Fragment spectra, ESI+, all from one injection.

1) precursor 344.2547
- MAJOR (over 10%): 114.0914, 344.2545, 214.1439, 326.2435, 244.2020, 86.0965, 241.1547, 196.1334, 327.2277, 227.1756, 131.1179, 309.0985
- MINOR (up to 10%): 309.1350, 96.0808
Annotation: C17H34N3O4+; most likely C17H33N3O4 as [M+H]+. No structure assigned. Elutes at 3.3 min.
Annotated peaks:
  86.0965 C5H12N+
  96.0808 C6H10N+
  114.0914 C6H12NO+
  131.1179 C6H15N2O+
  196.1334 C11H18NO2+ (loss of C6H16N2O2)
  214.1439 C11H20NO3+ (loss of C6H14N2O)
  227.1756 C12H23N2O2+ (loss of C5H11NO2)
  241.1547 C12H21N2O3+ (loss of C5H13NO)
  244.2020 C12H26N3O2+ (loss of C5H8O2)
  326.2435 C17H32N3O3+ (loss of H2O)
  327.2277 C17H31N2O4+ (loss of NH3)
  344.2545 C17H34N3O4+ precursor

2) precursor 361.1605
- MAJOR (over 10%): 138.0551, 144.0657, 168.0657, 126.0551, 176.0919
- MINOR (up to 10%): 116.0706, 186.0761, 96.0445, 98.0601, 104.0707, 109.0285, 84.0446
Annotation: Best ion formula, uncertain: C15H25N2O8+. Elutes at 3.7 min.
Annotated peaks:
  96.0445 C5H6NO+
  98.0601 C5H8NO+
  116.0706 C5H10NO2+
  126.0551 C6H8NO2+
  138.0551 C7H8NO2+
  144.0657 C6H10NO3+
  168.0657 C8H10NO3+ (loss of C7H15NO5)
  176.0919 C7H14NO4+ (loss of C8H11NO4)
  186.0761 C8H12NO4+ (loss of C7H13NO4)
Candidates, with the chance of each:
  0.09 COC(=O)C(C)NC(=O)C(C)OC1C(O)C2COC(O2)C1NC(C)=O as [M+H]+ (in silico)
  0.04 COC(=O)C(C)NC(=O)C(C)OC1C(O)C(CO)OC(O)C1NC(C)=O as [M+H-H2O]+ (in silico)
  0.87 none of these

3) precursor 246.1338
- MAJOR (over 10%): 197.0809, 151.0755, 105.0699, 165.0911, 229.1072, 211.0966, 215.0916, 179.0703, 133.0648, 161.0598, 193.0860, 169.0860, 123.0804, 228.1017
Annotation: Composition C11H20NO5+; not identified further. Elutes at 3.8 min.
Annotated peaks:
  105.0699 C8H9+ (loss of C3H11NO5)
  123.0804 C8H11O+ (loss of C3H9NO4)
  133.0648 C9H9O+ (loss of C2H11NO4)
  151.0755 C9H11O2+ (loss of C2H9NO3)
  161.0598 C10H9O2+ (loss of CH11NO3)
  165.0911 C10H13O2+ (loss of CH7NO3)
  169.0860 C9H13O3+ (loss of C2H7NO2)
  179.0703 C10H11O3+ (loss of CH9NO2)
  193.0860 C11H13O3+ (loss of 2 H2O + NH3)
  197.0809 C10H13O4+ (loss of CH7NO)
  211.0966 C11H15O4+ (loss of H2O + NH3)
  215.0916 C10H15O5+ (loss of CH5N)
  229.1072 C11H17O5+ (loss of NH3)

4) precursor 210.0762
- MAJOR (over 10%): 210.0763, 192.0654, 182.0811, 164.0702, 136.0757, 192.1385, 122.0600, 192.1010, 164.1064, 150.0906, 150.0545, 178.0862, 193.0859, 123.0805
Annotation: Composition C10H12NO4+; not identified further. Elutes at 3.8 min.
Annotated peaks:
  122.0600 C7H8NO+ (loss of C3H4O3)
  123.0805 C8H11O+ (loss of C2HNO3)
  136.0757 C8H10NO+ (loss of C2H2O3)
  150.0545 C8H8NO2+ (loss of C2H4O2)
  164.0702 C9H10NO2+ (loss of CH2O2)
  182.0811 C9H12NO3+ (loss of CO)
  192.0654 C10H10NO3+ (loss of H2O)
  210.0763 C10H12NO4+ precursor

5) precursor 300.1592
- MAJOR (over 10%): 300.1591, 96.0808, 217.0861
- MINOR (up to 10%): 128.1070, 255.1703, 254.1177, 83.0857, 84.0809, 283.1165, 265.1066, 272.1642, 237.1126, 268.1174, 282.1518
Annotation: Composition C18H22NO3+; not identified further. Elutes at 3.9 min.
Annotated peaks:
  83.0857 C6H11+
  84.0809 C5H10N+
  96.0808 C6H10N+
  128.1070 C7H14NO+ (loss of C11H8O2)
  217.0861 C13H13O3+ (loss of C5H9N)
  254.1177 C16H16NO2+ (loss of C2H6O)
  272.1642 C17H22NO2+ (loss of CO)
  300.1591 C18H22NO3+ precursor

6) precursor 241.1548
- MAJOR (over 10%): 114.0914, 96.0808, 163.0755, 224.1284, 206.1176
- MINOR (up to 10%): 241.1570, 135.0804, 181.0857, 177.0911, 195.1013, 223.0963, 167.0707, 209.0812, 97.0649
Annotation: Composition C12H21N2O3+; not identified further. Elutes at 3.9 min.
Annotated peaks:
  96.0808 C6H10N+ (loss of C6H11NO3)
  97.0649 C6H9O+ (loss of C6H12N2O2)
  114.0914 C6H12NO+ (loss of C6H9NO2)
  135.0804 C9H11O+ (loss of C3H10N2O2)
  163.0755 C10H11O2+ (loss of C2H10N2O)
  167.0707 C9H11O3+ (loss of C3H10N2)
  177.0911 C11H13O2+ (loss of CH8N2O)
  181.0857 C10H13O3+ (loss of C2H8N2)
  195.1013 C11H15O3+ (loss of CH6N2)
  206.1176 C12H16NO2+ (loss of H2O + NH3)
  224.1284 C12H18NO3+ (loss of NH3)
  241.1570 C12H21N2O3+ precursor

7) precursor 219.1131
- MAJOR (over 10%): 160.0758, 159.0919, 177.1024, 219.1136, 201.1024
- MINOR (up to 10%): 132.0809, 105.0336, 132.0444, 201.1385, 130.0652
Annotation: Composition C12H15N2O2+; not identified further. Likely class: Indoles and derivatives. Elutes at 3.9 min.
Annotated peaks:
  132.0809 C9H10N+ (loss of C3H5NO2)
  159.0919 C10H11N2+ (loss of C2H4O2)
  160.0758 C10H10NO+ (loss of C2H5NO)
  177.1024 C10H13N2O+ (loss of C2H2O)
  201.1024 C12H13N2O+ (loss of H2O)
  219.1136 C12H15N2O2+ precursor

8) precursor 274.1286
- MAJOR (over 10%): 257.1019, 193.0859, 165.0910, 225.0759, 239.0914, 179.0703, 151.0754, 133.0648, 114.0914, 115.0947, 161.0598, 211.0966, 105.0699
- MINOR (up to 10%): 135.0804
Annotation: Composition C12H20NO6+; not identified further. Elutes at 3.9 min.
Annotated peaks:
  105.0699 C8H9+ (loss of C4H11NO6)
  133.0648 C9H9O+ (loss of C3H11NO5)
  135.0804 C9H11O+ (loss of C3H9NO5)
  151.0754 C9H11O2+ (loss of C3H9NO4)
  161.0598 C10H9O2+ (loss of C2H11NO4)
  165.0910 C10H13O2+ (loss of C2H7NO4)
  179.0703 C10H11O3+ (loss of C2H9NO3)
  193.0859 C11H13O3+ (loss of CH7NO3)
  211.0966 C11H15O4+ (loss of CH5NO2)
  225.0759 C11H13O5+ (loss of CH7NO)
  239.0914 C12H15O5+ (loss of H2O + NH3)
  257.1019 C12H17O6+ (loss of NH3)

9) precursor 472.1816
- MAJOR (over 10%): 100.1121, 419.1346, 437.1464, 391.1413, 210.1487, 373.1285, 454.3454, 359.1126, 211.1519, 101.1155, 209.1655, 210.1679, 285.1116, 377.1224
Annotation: Composition C21H30NO11+; not identified further. Elutes at 3.9 min.
Annotated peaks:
  210.1487 C12H20NO2+
  359.1126 C19H19O7+ (loss of C2H11NO4)
  373.1285 C20H21O7+ (loss of CH9NO4)
  377.1224 C19H21O8+ (loss of C2H9NO3)
  419.1346 C21H23O9+ (loss of 2 H2O + NH3)

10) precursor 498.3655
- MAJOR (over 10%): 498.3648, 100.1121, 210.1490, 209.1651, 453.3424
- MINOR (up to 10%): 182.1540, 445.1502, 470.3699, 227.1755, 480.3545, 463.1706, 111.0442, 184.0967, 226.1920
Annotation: C25H48N5O5+; most likely C25H47N5O5 as [M+H]+. No structure assigned. Elutes at 4.0 min.
Annotated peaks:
  100.1121 C6H14N+
  111.0442 C6H7O2+
  182.1540 C11H20NO+
  184.0967 C9H14NO3+
  209.1651 C12H21N2O+
  210.1490 C12H20NO2+
  226.1920 C12H24N3O+
  227.1755 C12H23N2O2+
  453.3424 C24H45N4O4+ (loss of CH3NO)
  470.3699 C24H48N5O4+ (loss of CO)
  480.3545 C25H46N5O4+ (loss of H2O)
  498.3648 C25H48N5O5+ precursor

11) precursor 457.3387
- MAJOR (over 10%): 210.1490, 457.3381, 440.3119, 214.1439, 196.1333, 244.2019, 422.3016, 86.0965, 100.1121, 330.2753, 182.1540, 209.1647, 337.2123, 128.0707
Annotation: C23H45N4O5+; most likely C23H44N4O5 as [M+H]+. No structure assigned. Elutes at 4.1 min.
Annotated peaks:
  86.0965 C5H12N+
  100.1121 C6H14N+
  128.0707 C6H10NO2+
  182.1540 C11H20NO+
  196.1333 C11H18NO2+
  209.1647 C12H21N2O+
  210.1490 C12H20NO2+
  214.1439 C11H20NO3+
  244.2019 C12H26N3O2+
  330.2753 C17H36N3O3+ (loss of C6H9NO2)
  422.3016 C23H40N3O4+ (loss of H2O + NH3)
  440.3119 C23H42N3O5+ (loss of NH3)
  457.3381 C23H45N4O5+ precursor

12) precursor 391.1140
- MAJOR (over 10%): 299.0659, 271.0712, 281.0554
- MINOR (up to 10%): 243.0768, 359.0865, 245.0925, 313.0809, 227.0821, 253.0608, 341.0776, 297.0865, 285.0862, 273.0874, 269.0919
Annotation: C18H19N2O8+; most likely C18H18N2O8 as [M+H]+. No structure assigned. Elutes at 4.1 min.
Annotated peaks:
  243.0768 C13H11N2O3+ (loss of C5H8O5)
  271.0712 C14H11N2O4+ (loss of C4H8O4)
  281.0554 C15H9N2O4+ (loss of C3H10O4)
  299.0659 C15H11N2O5+ (loss of C3H8O3)
  359.0865 C17H15N2O7+ (loss of CH4O)

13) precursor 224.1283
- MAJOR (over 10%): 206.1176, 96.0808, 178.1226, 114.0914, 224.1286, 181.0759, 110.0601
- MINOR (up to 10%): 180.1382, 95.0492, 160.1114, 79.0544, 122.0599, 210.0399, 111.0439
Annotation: Composition C12H18NO3+; not identified further. Elutes at 4.2 min.
Annotated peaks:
  79.0544 C6H7+ (loss of C6H11NO3)
  95.0492 C6H7O+ (loss of C6H11NO2)
  96.0808 C6H10N+ (loss of C6H8O3)
  110.0601 C6H8NO+ (loss of C6H10O2)
  114.0914 C6H12NO+ (loss of C6H6O2)
  122.0599 C7H8NO+ (loss of C5H10O2)
  160.1114 C11H14N+ (loss of CH2O2 + H2O)
  178.1226 C11H16NO+ (loss of CH2O2)
  180.1382 C11H18NO+ (loss of CO2)
  206.1176 C12H16NO2+ (loss of H2O)
  224.1286 C12H18NO3+ precursor

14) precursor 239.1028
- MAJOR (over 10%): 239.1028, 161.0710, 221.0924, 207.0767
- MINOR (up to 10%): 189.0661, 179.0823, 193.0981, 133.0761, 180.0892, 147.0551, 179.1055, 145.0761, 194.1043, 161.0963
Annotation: C11H15N2O4+; most likely C11H14N2O4 as [M+H]+. No structure assigned. Elutes at 4.2 min.
Annotated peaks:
  133.0761 C8H9N2+ (loss of C3H6O4)
  145.0761 C9H9N2+ (loss of C2H6O4)
  147.0551 C8H7N2O+ (loss of C3H8O3)
  161.0710 C9H9N2O+ (loss of C2H6O3)
  179.0823 C9H11N2O2+ (loss of C2H4O2)
  189.0661 C10H9N2O2+ (loss of CH6O2)
  193.0981 C10H13N2O2+ (loss of CH2O2)
  207.0767 C10H11N2O3+ (loss of CH4O)
  221.0924 C11H13N2O3+ (loss of H2O)
  239.1028 C11H15N2O4+ precursor
Candidates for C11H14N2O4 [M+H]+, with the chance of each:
  0.18 3-[5-(3-methoxy-3-oxopropyl)pyrazin-2-yl]propanoic acid, COC(=O)CCc1cnc(CCC(=O)O)cn1
  0.82 none of these

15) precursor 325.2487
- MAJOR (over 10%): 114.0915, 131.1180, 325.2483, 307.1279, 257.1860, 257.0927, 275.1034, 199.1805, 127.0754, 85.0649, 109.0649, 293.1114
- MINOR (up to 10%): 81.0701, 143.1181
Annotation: Composition C18H33N2O3+; not identified further. Elutes at 4.3 min.
Annotated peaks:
  81.0701 C6H9+
  85.0649 C5H9O+
  109.0649 C7H9O+
  114.0915 C6H12NO+
  127.0754 C7H11O2+ (loss of C11H22N2O)
  131.1180 C6H15N2O+ (loss of C12H18O2)
  143.1181 C7H15N2O+ (loss of C11H18O2)
  199.1805 C11H23N2O+ (loss of C7H10O2)
  257.1860 C13H25N2O3+ (loss of C5H8)
  325.2483 C18H33N2O3+ precursor

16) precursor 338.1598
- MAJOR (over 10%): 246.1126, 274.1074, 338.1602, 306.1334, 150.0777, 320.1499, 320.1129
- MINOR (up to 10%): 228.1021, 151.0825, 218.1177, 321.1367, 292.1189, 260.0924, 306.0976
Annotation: C17H24NO6+; most likely C17H23NO6 as [M+H]+. No structure assigned. Elutes at 4.4 min.
Annotated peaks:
  218.1177 C13H16NO2+ (loss of C4H8O4)
  228.1021 C14H14NO2+ (loss of C3H10O4)
  246.1126 C14H16NO3+ (loss of C3H8O3)
  260.0924 C14H14NO4+ (loss of C3H10O2)
  274.1074 C15H16NO4+ (loss of C2H8O2)
  292.1189 C15H18NO5+ (loss of C2H6O)
  306.1334 C16H20NO5+ (loss of CH4O)
  320.1499 C17H22NO5+ (loss of H2O)
  338.1602 C17H24NO6+ precursor

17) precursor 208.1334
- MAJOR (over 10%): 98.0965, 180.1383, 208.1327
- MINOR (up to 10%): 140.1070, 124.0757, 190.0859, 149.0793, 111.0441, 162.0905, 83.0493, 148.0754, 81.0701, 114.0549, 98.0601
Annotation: Composition C12H18NO2+; not identified further. Elutes at 4.4 min.
Annotated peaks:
  98.0965 C6H12N+ (loss of C6H6O2)
  111.0441 C6H7O2+ (loss of C6H11N)
  124.0757 C7H10NO+ (loss of C5H8O)
  140.1070 C8H14NO+ (loss of C4H4O)
  180.1383 C11H18NO+ (loss of CO)
  208.1327 C12H18NO2+ precursor

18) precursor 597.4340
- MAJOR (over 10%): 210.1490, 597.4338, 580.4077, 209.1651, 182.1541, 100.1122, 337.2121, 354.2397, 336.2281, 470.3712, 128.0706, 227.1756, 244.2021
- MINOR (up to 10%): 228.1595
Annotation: C30H57N6O6+; most likely C30H56N6O6 as [M+H]+. No structure assigned. Likely class: Fatty Acyls. Elutes at 4.5 min.
Annotated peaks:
  100.1122 C6H14N+
  128.0706 C6H10NO2+
  182.1541 C11H20NO+
  209.1651 C12H21N2O+
  210.1490 C12H20NO2+
  227.1756 C12H23N2O2+
  228.1595 C12H22NO3+
  244.2021 C12H26N3O2+
  336.2281 C18H30N3O3+
  337.2121 C18H29N2O4+
  354.2397 C18H32N3O4+
  470.3712 C24H48N5O4+ (loss of C6H9NO2)
  580.4077 C30H54N5O6+ (loss of NH3)
  597.4338 C30H57N6O6+ precursor
Candidates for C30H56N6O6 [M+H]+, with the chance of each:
  0.14 NC(=O)CCCCC(=O)NCCCCCCNC(=O)CCCCC(=O)NCCCCCCNC(=O)CCCCC(N)=O (in silico)
  0.86 none of these

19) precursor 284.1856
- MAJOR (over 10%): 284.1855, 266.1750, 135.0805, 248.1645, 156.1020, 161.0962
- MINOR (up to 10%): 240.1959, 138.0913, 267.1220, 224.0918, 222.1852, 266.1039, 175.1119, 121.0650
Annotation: Composition C15H26NO4+; not identified further. Elutes at 4.5 min.
Annotated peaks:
  121.0650 C8H9O+ (loss of C7H17NO3)
  135.0805 C9H11O+ (loss of C6H15NO3)
  138.0913 C8H12NO+ (loss of C7H14O3)
  156.1020 C8H14NO2+ (loss of C7H12O2)
  175.1119 C12H15O+ (loss of C3H11NO3)
  222.1852 C14H24NO+ (loss of CH2O3)
  240.1959 C14H26NO2+ (loss of CO2)
  248.1645 C15H22NO2+ (loss of 2 H2O)
  266.1750 C15H24NO3+ (loss of H2O)
  284.1855 C15H26NO4+ precursor

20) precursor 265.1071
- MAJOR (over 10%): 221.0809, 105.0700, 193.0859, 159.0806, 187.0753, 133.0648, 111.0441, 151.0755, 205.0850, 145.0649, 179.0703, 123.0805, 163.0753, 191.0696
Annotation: Composition C14H17O5+; not identified further. Elutes at 4.6 min.
Annotated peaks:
  105.0700 C8H9+ (loss of C6H8O5)
  111.0441 C6H7O2+ (loss of C8H10O3)
  123.0805 C8H11O+ (loss of C6H6O4)
  133.0648 C9H9O+ (loss of C5H8O4)
  145.0649 C10H9O+ (loss of C4H8O4)
  151.0755 C9H11O2+ (loss of C5H6O3)
  159.0806 C11H11O+ (loss of C3H6O4)
  163.0753 C10H11O2+ (loss of C4H6O3)
  179.0703 C10H11O3+ (loss of C4H6O2)
  187.0753 C12H11O2+ (loss of C2H6O3)
  191.0696 C11H11O3+ (loss of C3H6O2)
  193.0859 C11H13O3+ (loss of C3H4O2)
  205.0850 C12H13O3+ (loss of C2H4O2)
  221.0809 C12H13O4+ (loss of C2H4O)

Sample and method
Source given for the study: environmental samples
Mass spectrometer: Q Exactive
This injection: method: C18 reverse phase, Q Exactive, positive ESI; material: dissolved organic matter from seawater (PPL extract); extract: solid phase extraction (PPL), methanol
Data set: Lab ETNP 2017 and 2018
